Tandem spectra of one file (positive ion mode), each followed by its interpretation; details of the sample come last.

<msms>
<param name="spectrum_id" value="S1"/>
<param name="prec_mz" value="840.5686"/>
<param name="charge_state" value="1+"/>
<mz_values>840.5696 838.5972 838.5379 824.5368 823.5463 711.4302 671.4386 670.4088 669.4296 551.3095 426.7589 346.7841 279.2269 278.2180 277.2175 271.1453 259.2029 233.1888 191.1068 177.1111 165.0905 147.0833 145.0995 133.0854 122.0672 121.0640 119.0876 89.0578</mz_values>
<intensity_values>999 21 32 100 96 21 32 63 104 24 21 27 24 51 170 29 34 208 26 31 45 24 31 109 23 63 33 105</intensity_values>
<annotation>"C42H82NO15+ precursor" "" "" "C41H78NO15+ loss of CH4" "C42H79O15+ loss of NH3" "" "" "" "" "C26H47O12+" "" "" "" "" "C18H29O2+" "C21H19+" "C18H27O+" "" "C12H15O2+" "" "C10H13O2+" "" "C11H13+" "C6H13O3+" "" "C8H9O+" "" ""</annotation>
</msms>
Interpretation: The ion is C42H82NO15+. It comes off at 733 s.

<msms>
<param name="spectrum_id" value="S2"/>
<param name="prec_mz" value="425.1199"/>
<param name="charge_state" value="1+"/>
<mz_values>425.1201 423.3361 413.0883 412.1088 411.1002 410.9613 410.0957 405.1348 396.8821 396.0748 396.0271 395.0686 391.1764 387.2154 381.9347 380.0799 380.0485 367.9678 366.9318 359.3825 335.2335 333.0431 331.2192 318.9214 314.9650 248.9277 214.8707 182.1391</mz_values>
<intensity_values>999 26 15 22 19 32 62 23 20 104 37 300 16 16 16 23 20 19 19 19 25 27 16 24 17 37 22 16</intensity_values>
<annotation>"C21H22NaO8+ precursor" "" "" "" "" "" "" "" "" "" "" "C19H16NaO8+ loss of C2H6" "" "" "" "" "" "" "" "" "" "" "" "" "" "" "" ""</annotation>
</msms>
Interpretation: Likely formula C21H22O8 ([M+Na]+, ion C21H22NaO8+). Class: Flavonoids. It comes off at 317 s.

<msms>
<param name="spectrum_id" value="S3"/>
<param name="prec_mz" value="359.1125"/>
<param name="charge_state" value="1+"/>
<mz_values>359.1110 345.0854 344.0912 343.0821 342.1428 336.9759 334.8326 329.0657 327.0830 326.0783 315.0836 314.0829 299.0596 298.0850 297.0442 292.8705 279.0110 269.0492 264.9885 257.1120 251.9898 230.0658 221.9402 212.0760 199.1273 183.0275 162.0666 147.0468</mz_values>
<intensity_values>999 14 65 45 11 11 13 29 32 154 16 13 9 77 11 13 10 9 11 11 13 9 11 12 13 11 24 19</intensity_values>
<annotation>"C19H19O7+ precursor" "" "" "C18H15O7+ loss of CH4" "" "" "" "C17H13O7+ loss of C2H6" "" "" "C17H15O6+ loss of C2H4O" "" "" "" "" "" "" "" "" "" "" "" "" "" "" "C8H7O5+ loss of C11H12O2" "" ""</annotation>
</msms>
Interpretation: Likely formula C19H18O7 ([M+H]+, ion C19H19O7+). Class: Flavonoids. It comes off at 337 s.
Ranked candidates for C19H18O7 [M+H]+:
COc1cc(OC)c2c(=O)c(O)c(-c3ccc(OC)c(OC)c3)oc2c1 (0.25)
COc1cc(-c2cc(=O)c3c(O)cc(O)c(C)c3o2)cc(OC)c1OC (0.06)
COc1ccc(-c2oc3cc(OC)c(OC)c(O)c3c(=O)c2C)cc1O (0.04)
not listed (0.65)

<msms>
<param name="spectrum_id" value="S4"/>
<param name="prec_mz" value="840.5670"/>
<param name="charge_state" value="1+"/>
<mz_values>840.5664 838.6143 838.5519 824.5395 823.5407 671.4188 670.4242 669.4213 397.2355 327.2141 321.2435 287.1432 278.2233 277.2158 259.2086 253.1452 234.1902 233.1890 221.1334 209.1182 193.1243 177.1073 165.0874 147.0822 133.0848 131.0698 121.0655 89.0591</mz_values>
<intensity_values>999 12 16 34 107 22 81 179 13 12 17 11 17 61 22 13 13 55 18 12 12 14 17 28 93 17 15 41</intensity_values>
<annotation>"C42H82NO15+ precursor" "" "" "C41H78NO15+ loss of CH4" "C42H79O15+ loss of NH3" "C32H63O14+ loss of C10H19NO" "" "" "C25H33O4+" "C18H31O5+" "" "C21H19O+" "" "C18H29O2+" "" "" "" "" "C17H17+" "C12H17O3+" "" "" "" "" "C6H13O3+" "C6H11O3+" "C8H9O+" "C4H9O2+"</annotation>
</msms>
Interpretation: The ion is C42H82NO15+. It comes off at 798 s.

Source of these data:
Source: Citrus sinensis
MS platform: maXis 4G
Extract: ethanol (100%)
Material: leaf
Title: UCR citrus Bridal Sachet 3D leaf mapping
Keywords: citrus, orange, HLB, greening, leaf
MassIVE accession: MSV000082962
